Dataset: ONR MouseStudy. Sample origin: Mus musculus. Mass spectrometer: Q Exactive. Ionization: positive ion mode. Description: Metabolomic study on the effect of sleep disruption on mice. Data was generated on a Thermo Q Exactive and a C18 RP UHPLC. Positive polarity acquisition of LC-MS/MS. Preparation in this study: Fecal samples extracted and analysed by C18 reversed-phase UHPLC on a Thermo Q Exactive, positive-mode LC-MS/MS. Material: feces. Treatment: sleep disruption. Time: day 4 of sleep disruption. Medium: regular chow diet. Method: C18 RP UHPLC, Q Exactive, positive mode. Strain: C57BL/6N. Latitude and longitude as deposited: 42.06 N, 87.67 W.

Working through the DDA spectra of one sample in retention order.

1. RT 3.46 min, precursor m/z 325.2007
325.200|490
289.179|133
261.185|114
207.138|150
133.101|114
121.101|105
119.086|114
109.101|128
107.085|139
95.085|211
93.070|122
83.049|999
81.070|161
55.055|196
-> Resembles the [M+H-H2O]+ spectrum of FA 18:2;O3 (m/z 311.2217); the precursor differs by +O -H2. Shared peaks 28, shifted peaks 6. That gives C18H29O5+. The formula is firmer than the structure.
Fragment ions: 325.200 C18H29O5+ precursor | 289.179 C18H25O3+ loss of 2 H2O | 133.101 C10H13+ loss of C8H16O5 | 119.086 C9H11+ | 109.101 C8H13+ | 107.085 C8H11+ | 95.085 C7H11+ | 93.070 C7H9+ | 83.049 C5H7O+ | 81.070 C6H9+ | 55.055 C4H7+

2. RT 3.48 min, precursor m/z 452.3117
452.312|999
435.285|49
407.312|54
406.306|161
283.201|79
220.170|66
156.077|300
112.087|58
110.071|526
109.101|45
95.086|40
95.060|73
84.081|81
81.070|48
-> Ion C24H42N3O5+, likely [M+H]+ of C24H41N3O5; structure open. Class: Carboxylic acids and derivatives.
Fragment ions: 452.312 C24H42N3O5+ precursor | 435.285 C24H39N2O5+ loss of NH3 | 406.306 C23H40N3O3+ loss of CH2O2 | 283.201 C15H27N2O3+ loss of C9H15NO2 | 220.170 C14H22NO+ | 156.077 C6H10N3O2+ | 112.087 C5H10N3+ | 110.071 C5H8N3+ | 109.101 C8H13+ | 95.086 C7H11+ | 95.060 C5H7N2+ | 84.081 C5H10N+ | 81.070 C6H9+
Ranked candidates for C24H41N3O5 [M+H]+: O=C(O)CCCCCCCCCCCCCCCCC(=O)NC(Cc1cnc[nH]1)C(=O)O (in silico), p=0.12 | O=C(CCCCCCCC1OC1CCCCCCCCO)NC(Cc1cnc[nH]1)C(=O)O (in silico), p=0.04 | none of these, p=0.84

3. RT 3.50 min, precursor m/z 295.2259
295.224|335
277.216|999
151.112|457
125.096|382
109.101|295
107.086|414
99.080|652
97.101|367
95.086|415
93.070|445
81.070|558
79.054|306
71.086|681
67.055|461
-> Ion formula C18H31O3+; adduct and structure open. Class: Fatty Acyls.
Fragment ions: 295.224 C18H31O3+ precursor | 277.216 C18H29O2+ loss of H2O | 151.112 C10H15O+ loss of C8H16O2 | 125.096 C8H13O+ loss of C10H18O2 | 109.101 C8H13+ loss of C10H18O3 | 107.086 C8H11+ loss of C10H20O3 | 99.080 C6H11O+ loss of C12H20O2 | 97.101 C7H13+ loss of C11H18O3 | 95.086 C7H11+ | 93.070 C7H9+ | 81.070 C6H9+ | 79.054 C6H7+ | 71.086 C5H11+ | 67.055 C5H7+

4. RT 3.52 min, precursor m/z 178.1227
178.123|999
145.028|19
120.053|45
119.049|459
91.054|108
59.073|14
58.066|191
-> Ion formula C11H16NO+; adduct and structure open. Class: Benzene and substituted derivatives.
Fragment ions: 178.123 C11H16NO+ precursor | 119.049 C8H7O+ loss of C3H9N | 91.054 C7H7+ loss of C4H9NO | 58.066 C3H8N+ loss of C8H8O
Ranked candidates for C11H16NO [M]+: (3-formylphenyl)methyl-trimethylazanium, C[N+](C)(C)Cc1cccc(C=O)c1, p=0.34 | (2-formylphenyl)methyl-trimethylazanium, C[N+](C)(C)Cc1ccccc1C=O, p=0.27 | trimethyl(phenacyl)azanium, C[N+](C)(C)CC(=O)c1ccccc1, p=0.16 | (4-formylphenyl)methyl-trimethylazanium, C[N+](C)(C)Cc1ccc(C=O)cc1, p=0.04 | none of these, p=0.19

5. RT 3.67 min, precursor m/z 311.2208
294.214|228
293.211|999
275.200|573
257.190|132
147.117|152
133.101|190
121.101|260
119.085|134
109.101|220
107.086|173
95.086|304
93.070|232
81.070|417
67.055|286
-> Ion formula C18H31O4+; adduct and structure open.
Fragment ions: 293.211 C18H29O3+ loss of H2O | 275.200 C18H27O2+ loss of 2 H2O | 257.190 C18H25O+ loss of 3 H2O | 147.117 C11H15+ loss of C7H16O4 | 133.101 C10H13+ loss of C8H18O4 | 119.085 C9H11+ loss of C9H20O4 | 109.101 C8H13+ | 107.086 C8H11+ | 95.086 C7H11+ | 93.070 C7H9+ | 81.070 C6H9+ | 67.055 C5H7+

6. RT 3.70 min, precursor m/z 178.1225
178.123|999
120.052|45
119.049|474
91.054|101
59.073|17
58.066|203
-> Ion formula C11H16NO+; adduct and structure open. Class: Benzene and substituted derivatives.
Fragment ions: 178.123 C11H16NO+ precursor | 119.049 C8H7O+ loss of C3H9N | 91.054 C7H7+ loss of C4H9NO | 58.066 C3H8N+ loss of C8H8O
Ranked candidates for C11H16NO [M]+: (3-formylphenyl)methyl-trimethylazanium, C[N+](C)(C)Cc1cccc(C=O)c1, p=0.34 | (2-formylphenyl)methyl-trimethylazanium, C[N+](C)(C)Cc1ccccc1C=O, p=0.27 | trimethyl(phenacyl)azanium, C[N+](C)(C)CC(=O)c1ccccc1, p=0.16 | (4-formylphenyl)methyl-trimethylazanium, C[N+](C)(C)Cc1ccc(C=O)cc1, p=0.04 | none of these, p=0.19

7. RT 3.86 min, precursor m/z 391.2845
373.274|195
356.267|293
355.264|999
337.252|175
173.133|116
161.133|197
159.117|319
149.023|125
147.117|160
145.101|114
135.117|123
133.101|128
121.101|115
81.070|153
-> cholic acid, CC(CCC(=O)O)C1CCC2C3C(O)CC4CC(O)CCC4(C)C3CC(O)C12C or a close isomer (C24H40O5, [M+H-H2O]+). Class: Steroids and steroid derivatives.
Fragment ions: 373.274 C24H37O3+ loss of H2O | 355.264 C24H35O2+ loss of 2 H2O | 337.252 C24H33O+ loss of 3 H2O | 173.133 C13H17+ | 161.133 C12H17+ | 159.117 C12H15+ | 149.023 C8H5O3+ | 147.117 C11H15+ | 145.101 C11H13+ | 135.117 C10H15+ | 133.101 C10H13+ | 81.070 C6H9+
Ranked candidates: 3alpha,12alpha-Dihydroxy-5beta-chol-8-en-24-oic Acid, CC(CCC(=O)O)C1CCC2C3=C(CC(O)C21C)C1(C)CCC(O)CC1CC3 as [M+H]+, p=0.16 | cholic acid, CC(CCC(=O)O)C1CCC2C3C(O)CC4CC(O)CCC4(C)C3CC(O)C12C as [M+H-H2O]+, p=0.10 | avicholic acid, CC(CCC(=O)O)C1C(O)CC2C3C(O)CC4CC(O)CCC4(C)C3CCC21C as [M+H-H2O]+, p=0.03 | none of these, p=0.71

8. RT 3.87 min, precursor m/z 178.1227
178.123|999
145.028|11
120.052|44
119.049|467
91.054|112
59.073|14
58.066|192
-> Ion formula C11H16NO+; adduct and structure open. Class: Benzene and substituted derivatives.
Fragment ions: 178.123 C11H16NO+ precursor | 119.049 C8H7O+ loss of C3H9N | 91.054 C7H7+ loss of C4H9NO | 58.066 C3H8N+ loss of C8H8O
Ranked candidates for C11H16NO [M]+: (3-formylphenyl)methyl-trimethylazanium, C[N+](C)(C)Cc1cccc(C=O)c1, p=0.34 | (2-formylphenyl)methyl-trimethylazanium, C[N+](C)(C)Cc1ccccc1C=O, p=0.27 | trimethyl(phenacyl)azanium, C[N+](C)(C)CC(=O)c1ccccc1, p=0.16 | (4-formylphenyl)methyl-trimethylazanium, C[N+](C)(C)Cc1ccc(C=O)cc1, p=0.04 | none of these, p=0.19

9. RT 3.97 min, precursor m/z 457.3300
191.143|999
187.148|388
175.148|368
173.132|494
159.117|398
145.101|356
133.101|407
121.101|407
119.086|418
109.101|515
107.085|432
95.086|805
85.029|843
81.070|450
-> Ion formula C29H45O4+; adduct and structure open.
Fragment ions: 191.143 C13H19O+ | 187.148 C14H19+ | 175.148 C13H19+ | 173.132 C13H17+ | 159.117 C12H15+ | 145.101 C11H13+ | 133.101 C10H13+ | 119.086 C9H11+ | 109.101 C8H13+ | 107.085 C8H11+ | 95.086 C7H11+ | 85.029 C4H5O2+ | 81.070 C6H9+
Ranked candidates: CC1=C2C3=CCC4C5(C)CC(O)C(O)C(C)C5CCC4(C)C3(C)CCC2(C(=O)O)CCC1C as [M+H]+, p=0.14 | CC(C)=CCCC1=C2C(CC3(C)C2CC(O)C2C4(C)CCC(O)C(C)C4CCC23C)OC1=O as [M+H]+, p=0.07 | CC1C(O)C(=O)CC2(C)C1CCC1(C)C2CC=C2C3CC(C)(C)CCC3(C(=O)O)CCC21C as [M+H]+ (in silico), p=0.05 | 16-Desacetylfusidic acid, CC(C)=CCCC(C(=O)O)=C1C(O)CC2(C)C1CC(O)C1C3(C)CCC(O)C(C)C3CCC12C as [M+H-H2O]+, p=0.04 | none of these, p=0.70

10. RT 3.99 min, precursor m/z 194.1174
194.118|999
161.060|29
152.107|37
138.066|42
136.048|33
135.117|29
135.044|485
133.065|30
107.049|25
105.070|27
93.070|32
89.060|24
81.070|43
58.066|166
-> Ion formula C11H16NO2+; adduct and structure open.
Fragment ions: 194.118 C11H16NO2+ precursor | 152.107 C9H14NO+ loss of C2H2O | 135.117 C10H15+ loss of CHNO2 | 135.044 C8H7O2+ loss of C3H9N | 133.065 C9H9O+ loss of C2H7NO | 107.049 C7H7O+ loss of C4H9NO | 105.070 C8H9+ loss of C3H7NO2 | 93.070 C7H9+ loss of C4H7NO2 | 81.070 C6H9+ loss of C5H7NO2 | 58.066 C3H8N+ loss of C8H8O2
Ranked candidates for C11H16NO2 [M]+: (4-carboxyphenyl)methyl-trimethylazanium, C[N+](C)(C)Cc1ccc(C(=O)O)cc1, p=0.30 | none of these, p=0.70

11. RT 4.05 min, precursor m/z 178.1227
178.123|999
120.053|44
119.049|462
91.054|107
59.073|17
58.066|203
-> Ion formula C11H16NO+; adduct and structure open. Class: Benzene and substituted derivatives.
Fragment ions: 178.123 C11H16NO+ precursor | 119.049 C8H7O+ loss of C3H9N | 91.054 C7H7+ loss of C4H9NO | 58.066 C3H8N+ loss of C8H8O
Ranked candidates for C11H16NO [M]+: (3-formylphenyl)methyl-trimethylazanium, C[N+](C)(C)Cc1cccc(C=O)c1, p=0.34 | (2-formylphenyl)methyl-trimethylazanium, C[N+](C)(C)Cc1ccccc1C=O, p=0.27 | trimethyl(phenacyl)azanium, C[N+](C)(C)CC(=O)c1ccccc1, p=0.16 | (4-formylphenyl)methyl-trimethylazanium, C[N+](C)(C)Cc1ccc(C=O)cc1, p=0.04 | none of these, p=0.19

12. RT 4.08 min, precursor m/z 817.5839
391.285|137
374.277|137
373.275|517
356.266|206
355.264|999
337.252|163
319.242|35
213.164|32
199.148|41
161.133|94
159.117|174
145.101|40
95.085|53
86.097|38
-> Ion formula C48H81O10+; adduct and structure open. Class: Steroids and steroid derivatives.
Fragment ions: 391.285 C24H39O4+ | 373.275 C24H37O3+ | 355.264 C24H35O2+ | 337.252 C24H33O+ | 199.148 C15H19+ | 161.133 C12H17+ | 159.117 C12H15+ | 95.085 C7H11+
Ranked candidates for C24H40O5 [2M+H]+: Muricholic acid, CC(CCC(=O)O)C1CCC2C3C(O)C(O)C4CC(O)CCC4(C)C3CCC12C, p=0.30 | none of these, p=0.70

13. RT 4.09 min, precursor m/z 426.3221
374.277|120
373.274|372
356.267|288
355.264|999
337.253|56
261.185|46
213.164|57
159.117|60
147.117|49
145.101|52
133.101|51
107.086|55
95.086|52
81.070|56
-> cholic acid, C24H40O5, [M+NH4]+, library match (level 2). SMILES CC(CCC(=O)O)C1CCC2C3C(O)CC4CC(O)CCC4(C)C3CC(O)C12C No standard was run, so an isomer is possible. Class: Lipids and lipid-like molecules / Steroids and steroid derivatives.
Fragment ions: 373.274 C24H37O3+ loss of 2 H2O + NH3 | 355.264 C24H35O2+ loss of H9NO3 | 337.253 C24H33O+ loss of H11NO4 | 213.164 C16H21+ | 159.117 C12H15+ | 147.117 C11H15+ | 145.101 C11H13+ | 133.101 C10H13+ | 107.086 C8H11+ | 95.086 C7H11+ | 81.070 C6H9+

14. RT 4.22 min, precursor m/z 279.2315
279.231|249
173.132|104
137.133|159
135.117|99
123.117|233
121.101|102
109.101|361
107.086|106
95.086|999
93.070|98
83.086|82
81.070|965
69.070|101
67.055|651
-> Ion formula C18H31O2+; adduct and structure open. Class: Fatty Acyls.
Fragment ions: 279.231 C18H31O2+ precursor | 137.133 C10H17+ loss of C8H14O2 | 135.117 C10H15+ loss of C8H16O2 | 123.117 C9H15+ loss of C9H16O2 | 109.101 C8H13+ loss of C10H18O2 | 107.086 C8H11+ loss of C10H20O2 | 95.086 C7H11+ loss of C11H20O2 | 93.070 C7H9+ loss of C11H22O2 | 83.086 C6H11+ loss of C12H20O2 | 81.070 C6H9+ loss of C12H22O2 | 69.070 C5H9+ | 67.055 C5H7+

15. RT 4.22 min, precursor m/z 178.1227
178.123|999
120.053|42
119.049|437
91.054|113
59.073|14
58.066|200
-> Ion formula C11H16NO+; adduct and structure open. Class: Benzene and substituted derivatives.
Fragment ions: 178.123 C11H16NO+ precursor | 119.049 C8H7O+ loss of C3H9N | 91.054 C7H7+ loss of C4H9NO | 58.066 C3H8N+ loss of C8H8O
Ranked candidates for C11H16NO [M]+: (3-formylphenyl)methyl-trimethylazanium, C[N+](C)(C)Cc1cccc(C=O)c1, p=0.34 | (2-formylphenyl)methyl-trimethylazanium, C[N+](C)(C)Cc1ccccc1C=O, p=0.27 | trimethyl(phenacyl)azanium, C[N+](C)(C)CC(=O)c1ccccc1, p=0.16 | (4-formylphenyl)methyl-trimethylazanium, C[N+](C)(C)Cc1ccc(C=O)cc1, p=0.04 | none of these, p=0.19

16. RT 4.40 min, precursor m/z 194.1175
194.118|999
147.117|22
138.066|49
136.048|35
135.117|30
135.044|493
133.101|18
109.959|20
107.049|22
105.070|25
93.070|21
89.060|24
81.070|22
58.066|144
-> Ion formula C11H16NO2+; adduct and structure open.
Fragment ions: 194.118 C11H16NO2+ precursor | 135.117 C10H15+ loss of CHNO2 | 135.044 C8H7O2+ loss of C3H9N | 107.049 C7H7O+ loss of C4H9NO | 105.070 C8H9+ loss of C3H7NO2 | 93.070 C7H9+ loss of C4H7NO2 | 81.070 C6H9+ loss of C5H7NO2 | 58.066 C3H8N+ loss of C8H8O2
Ranked candidates for C11H16NO2 [M]+: (4-carboxyphenyl)methyl-trimethylazanium, C[N+](C)(C)Cc1ccc(C(=O)O)cc1, p=0.30 | none of these, p=0.70

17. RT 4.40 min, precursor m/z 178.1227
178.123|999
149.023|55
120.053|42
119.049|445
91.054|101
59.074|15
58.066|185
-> Ion formula C11H16NO+; adduct and structure open. Class: Benzene and substituted derivatives.
Fragment ions: 178.123 C11H16NO+ precursor | 119.049 C8H7O+ loss of C3H9N | 91.054 C7H7+ loss of C4H9NO | 58.066 C3H8N+ loss of C8H8O
Ranked candidates for C11H16NO [M]+: (3-formylphenyl)methyl-trimethylazanium, C[N+](C)(C)Cc1cccc(C=O)c1, p=0.34 | (2-formylphenyl)methyl-trimethylazanium, C[N+](C)(C)Cc1ccccc1C=O, p=0.27 | trimethyl(phenacyl)azanium, C[N+](C)(C)CC(=O)c1ccccc1, p=0.16 | (4-formylphenyl)methyl-trimethylazanium, C[N+](C)(C)Cc1ccc(C=O)cc1, p=0.04 | none of these, p=0.19

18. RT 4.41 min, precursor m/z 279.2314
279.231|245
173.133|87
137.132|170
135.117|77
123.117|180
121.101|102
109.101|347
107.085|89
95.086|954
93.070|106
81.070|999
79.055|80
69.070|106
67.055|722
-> Ion formula C18H31O2+; adduct and structure open. Class: Fatty Acyls.
Fragment ions: 279.231 C18H31O2+ precursor | 137.132 C10H17+ loss of C8H14O2 | 135.117 C10H15+ loss of C8H16O2 | 123.117 C9H15+ loss of C9H16O2 | 109.101 C8H13+ loss of C10H18O2 | 107.085 C8H11+ loss of C10H20O2 | 95.086 C7H11+ loss of C11H20O2 | 93.070 C7H9+ loss of C11H22O2 | 81.070 C6H9+ loss of C12H22O2 | 79.055 C6H7+ | 69.070 C5H9+ | 67.055 C5H7+

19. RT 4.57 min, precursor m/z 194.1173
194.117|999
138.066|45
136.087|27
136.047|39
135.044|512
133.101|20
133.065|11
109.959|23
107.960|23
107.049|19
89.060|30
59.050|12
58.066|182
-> Ion formula C11H16NO2+; adduct and structure open.
Fragment ions: 194.117 C11H16NO2+ precursor | 135.044 C8H7O2+ loss of C3H9N | 58.066 C3H8N+ loss of C8H8O2
Ranked candidates for C11H16NO2 [M]+: (4-carboxyphenyl)methyl-trimethylazanium, C[N+](C)(C)Cc1ccc(C(=O)O)cc1, p=0.15 | none of these, p=0.85

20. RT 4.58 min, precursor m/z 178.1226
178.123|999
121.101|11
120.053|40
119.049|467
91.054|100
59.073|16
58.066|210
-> Ion formula C11H16NO+; adduct and structure open. Class: Benzene and substituted derivatives.
Fragment ions: 178.123 C11H16NO+ precursor | 119.049 C8H7O+ loss of C3H9N | 91.054 C7H7+ loss of C4H9NO | 58.066 C3H8N+ loss of C8H8O
Ranked candidates for C11H16NO [M]+: (3-formylphenyl)methyl-trimethylazanium, C[N+](C)(C)Cc1cccc(C=O)c1, p=0.34 | (2-formylphenyl)methyl-trimethylazanium, C[N+](C)(C)Cc1ccccc1C=O, p=0.27 | trimethyl(phenacyl)azanium, C[N+](C)(C)CC(=O)c1ccccc1, p=0.16 | (4-formylphenyl)methyl-trimethylazanium, C[N+](C)(C)Cc1ccc(C=O)cc1, p=0.04 | none of these, p=0.19

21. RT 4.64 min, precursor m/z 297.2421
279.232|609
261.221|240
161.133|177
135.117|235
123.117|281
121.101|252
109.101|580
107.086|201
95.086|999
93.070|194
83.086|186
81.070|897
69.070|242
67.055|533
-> Ion formula C18H33O3+; adduct and structure open.
Fragment ions: 279.232 C18H31O2+ loss of H2O | 261.221 C18H29O+ loss of 2 H2O | 161.133 C12H17+ loss of C6H16O3 | 135.117 C10H15+ loss of C8H18O3 | 123.117 C9H15+ loss of C9H18O3 | 109.101 C8H13+ loss of C10H20O3 | 107.086 C8H11+ loss of C10H22O3 | 95.086 C7H11+ | 93.070 C7H9+ | 83.086 C6H11+ | 81.070 C6H9+ | 69.070 C5H9+ | 67.055 C5H7+

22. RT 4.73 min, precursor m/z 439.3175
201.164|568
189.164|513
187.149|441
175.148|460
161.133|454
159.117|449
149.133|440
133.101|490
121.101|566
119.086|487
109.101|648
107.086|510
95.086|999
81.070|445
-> Ion formula C29H43O3+; adduct and structure open.
Fragment ions: 201.164 C15H21+ | 189.164 C14H21+ | 187.149 C14H19+ | 175.148 C13H19+ | 161.133 C12H17+ | 159.117 C12H15+ | 149.133 C11H17+ | 133.101 C10H13+ | 119.086 C9H11+ | 109.101 C8H13+ | 107.086 C8H11+ | 95.086 C7H11+ | 81.070 C6H9+

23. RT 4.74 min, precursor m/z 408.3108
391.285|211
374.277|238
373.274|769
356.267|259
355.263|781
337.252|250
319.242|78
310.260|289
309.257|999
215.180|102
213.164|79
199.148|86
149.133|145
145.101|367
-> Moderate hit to 12-Ketolithocholic acid, CC(CCC(=O)O)C1CCC2C3CCC4CC(O)CCC4(C)C3CC(=O)C12C; C24H38O4 as [M+NH4]+. The formula is firmer than the structure. Compound class: Steroids and steroid derivatives.
Fragment ions: 391.285 C24H39O4+ loss of NH3 | 373.274 C24H37O3+ loss of H2O + NH3 | 355.263 C24H35O2+ loss of 2 H2O + NH3 | 337.252 C24H33O+ loss of H9NO3 | 309.257 C23H33+ loss of CH9NO4 | 215.180 C16H23+ loss of C8H19NO4 | 213.164 C16H21+ loss of C8H21NO4 | 199.148 C15H19+ | 149.133 C11H17+ | 145.101 C11H13+

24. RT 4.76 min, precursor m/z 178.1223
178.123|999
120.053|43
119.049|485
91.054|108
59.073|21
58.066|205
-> Ion formula C11H16NO+; adduct and structure open. Class: Benzene and substituted derivatives.
Fragment ions: 178.123 C11H16NO+ precursor | 119.049 C8H7O+ loss of C3H9N | 91.054 C7H7+ loss of C4H9NO | 58.066 C3H8N+ loss of C8H8O
Ranked candidates for C11H16NO [M]+: (3-formylphenyl)methyl-trimethylazanium, C[N+](C)(C)Cc1cccc(C=O)c1, p=0.34 | (2-formylphenyl)methyl-trimethylazanium, C[N+](C)(C)Cc1ccccc1C=O, p=0.27 | trimethyl(phenacyl)azanium, C[N+](C)(C)CC(=O)c1ccccc1, p=0.16 | (4-formylphenyl)methyl-trimethylazanium, C[N+](C)(C)Cc1ccc(C=O)cc1, p=0.04 | none of these, p=0.19

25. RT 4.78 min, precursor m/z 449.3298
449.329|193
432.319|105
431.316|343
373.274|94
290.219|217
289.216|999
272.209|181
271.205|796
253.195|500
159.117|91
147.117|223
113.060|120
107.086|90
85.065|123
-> Ion C27H45O5+, likely [M+H]+ of C27H44O5; structure open. Class: Steroids and steroid derivatives.
Fragment ions: 449.329 C27H45O5+ precursor | 431.316 C27H43O4+ loss of H2O | 373.274 C24H37O3+ loss of C3H8O2 | 289.216 C19H29O2+ loss of C8H16O3 | 271.205 C19H27O+ loss of C8H18O4 | 159.117 C12H15+ | 147.117 C11H15+ | 113.060 C6H9O2+ | 107.086 C8H11+ | 85.065 C5H9O+

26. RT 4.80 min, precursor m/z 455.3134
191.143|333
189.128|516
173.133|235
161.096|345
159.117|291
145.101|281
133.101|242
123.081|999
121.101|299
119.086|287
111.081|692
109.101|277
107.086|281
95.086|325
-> Ion formula C29H43O4+; adduct and structure open.
Fragment ions: 191.143 C13H19O+ | 189.128 C13H17O+ | 173.133 C13H17+ | 161.096 C11H13O+ | 159.117 C12H15+ | 145.101 C11H13+ | 133.101 C10H13+ | 123.081 C8H11O+ | 119.086 C9H11+ | 111.081 C7H11O+ | 109.101 C8H13+ | 107.086 C8H11+ | 95.086 C7H11+

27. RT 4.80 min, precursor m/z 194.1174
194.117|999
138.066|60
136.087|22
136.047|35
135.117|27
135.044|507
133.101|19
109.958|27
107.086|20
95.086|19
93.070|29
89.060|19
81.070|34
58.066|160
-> Ion formula C11H16NO2+; adduct and structure open.
Fragment ions: 194.117 C11H16NO2+ precursor | 135.117 C10H15+ loss of CHNO2 | 135.044 C8H7O2+ loss of C3H9N | 93.070 C7H9+ loss of C4H7NO2 | 81.070 C6H9+ loss of C5H7NO2 | 58.066 C3H8N+ loss of C8H8O2
Ranked candidates for C11H16NO2 [M]+: (4-carboxyphenyl)methyl-trimethylazanium, C[N+](C)(C)Cc1ccc(C(=O)O)cc1, p=0.30 | none of these, p=0.70

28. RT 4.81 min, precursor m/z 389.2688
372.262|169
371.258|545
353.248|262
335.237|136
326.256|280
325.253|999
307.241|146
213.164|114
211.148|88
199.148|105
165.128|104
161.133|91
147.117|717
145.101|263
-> Ion formula C24H37O4+; adduct and structure open. Class: Steroids and steroid derivatives.
Fragment ions: 371.258 C24H35O3+ loss of H2O | 353.248 C24H33O2+ loss of 2 H2O | 335.237 C24H31O+ loss of 3 H2O | 325.253 C23H33O+ loss of CH2O2 + H2O | 307.241 C23H31+ loss of CH6O4 | 213.164 C16H21+ loss of C8H16O4 | 211.148 C16H19+ loss of C8H18O4 | 199.148 C15H19+ loss of C9H18O4 | 165.128 C11H17O+ | 161.133 C12H17+ | 147.117 C11H15+ | 145.101 C11H13+

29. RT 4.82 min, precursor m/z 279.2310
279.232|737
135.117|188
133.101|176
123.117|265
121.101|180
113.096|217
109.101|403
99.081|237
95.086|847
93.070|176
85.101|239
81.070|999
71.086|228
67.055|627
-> Ion formula C18H31O2+; adduct and structure open. Class: Fatty Acyls.
Fragment ions: 279.232 C18H31O2+ precursor | 135.117 C10H15+ loss of C8H16O2 | 133.101 C10H13+ loss of C8H18O2 | 123.117 C9H15+ loss of C9H16O2 | 113.096 C7H13O+ loss of C11H18O | 109.101 C8H13+ loss of C10H18O2 | 99.081 C6H11O+ loss of C12H20O | 95.086 C7H11+ loss of C11H20O2 | 93.070 C7H9+ loss of C11H22O2 | 85.101 C6H13+ loss of C12H18O2 | 81.070 C6H9+ loss of C12H22O2 | 71.086 C5H11+ | 67.055 C5H7+

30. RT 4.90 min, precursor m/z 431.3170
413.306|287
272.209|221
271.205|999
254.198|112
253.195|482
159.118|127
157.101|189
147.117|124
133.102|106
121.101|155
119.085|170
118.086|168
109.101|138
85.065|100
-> Ion formula C27H43O4+; adduct and structure open. Class: Steroids and steroid derivatives.
Fragment ions: 413.306 C27H41O3+ loss of H2O | 271.205 C19H27O+ loss of C8H16O3 | 253.195 C19H25+ loss of C8H18O4 | 159.118 C12H15+ | 157.101 C12H13+ | 147.117 C11H15+ | 133.102 C10H13+ | 119.085 C9H11+ | 109.101 C8H13+ | 85.065 C5H9O+

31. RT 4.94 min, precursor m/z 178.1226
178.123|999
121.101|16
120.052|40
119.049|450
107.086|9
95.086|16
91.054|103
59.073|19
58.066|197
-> Ion formula C11H16NO+; adduct and structure open. Class: Benzene and substituted derivatives.
Fragment ions: 178.123 C11H16NO+ precursor | 119.049 C8H7O+ loss of C3H9N | 91.054 C7H7+ loss of C4H9NO | 58.066 C3H8N+ loss of C8H8O
Ranked candidates for C11H16NO [M]+: (3-formylphenyl)methyl-trimethylazanium, C[N+](C)(C)Cc1cccc(C=O)c1, p=0.34 | (2-formylphenyl)methyl-trimethylazanium, C[N+](C)(C)Cc1ccccc1C=O, p=0.27 | trimethyl(phenacyl)azanium, C[N+](C)(C)CC(=O)c1ccccc1, p=0.16 | (4-formylphenyl)methyl-trimethylazanium, C[N+](C)(C)Cc1ccc(C=O)cc1, p=0.04 | none of these, p=0.19

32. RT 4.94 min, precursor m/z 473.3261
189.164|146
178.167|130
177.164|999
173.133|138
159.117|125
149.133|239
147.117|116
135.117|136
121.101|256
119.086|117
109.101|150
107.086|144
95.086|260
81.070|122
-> Ion C29H45O5+, likely [M+H]+ of C29H44O5; structure open.
Fragment ions: 189.164 C14H21+ | 177.164 C13H21+ | 173.133 C13H17+ | 159.117 C12H15+ | 149.133 C11H17+ | 147.117 C11H15+ | 135.117 C10H15+ | 119.086 C9H11+ | 109.101 C8H13+ | 107.086 C8H11+ | 95.086 C7H11+ | 81.070 C6H9+

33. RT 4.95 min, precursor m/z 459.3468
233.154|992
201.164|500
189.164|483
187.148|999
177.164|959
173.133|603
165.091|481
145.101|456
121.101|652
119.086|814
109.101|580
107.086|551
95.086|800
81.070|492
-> Ion C29H47O4+, likely [M+H]+ of C29H46O4; structure open. Class: Prenol lipids.
Fragment ions: 233.154 C15H21O2+ | 201.164 C15H21+ | 189.164 C14H21+ | 187.148 C14H19+ | 177.164 C13H21+ | 173.133 C13H17+ | 165.091 C10H13O2+ | 145.101 C11H13+ | 119.086 C9H11+ | 109.101 C8H13+ | 107.086 C8H11+ | 95.086 C7H11+ | 81.070 C6H9+
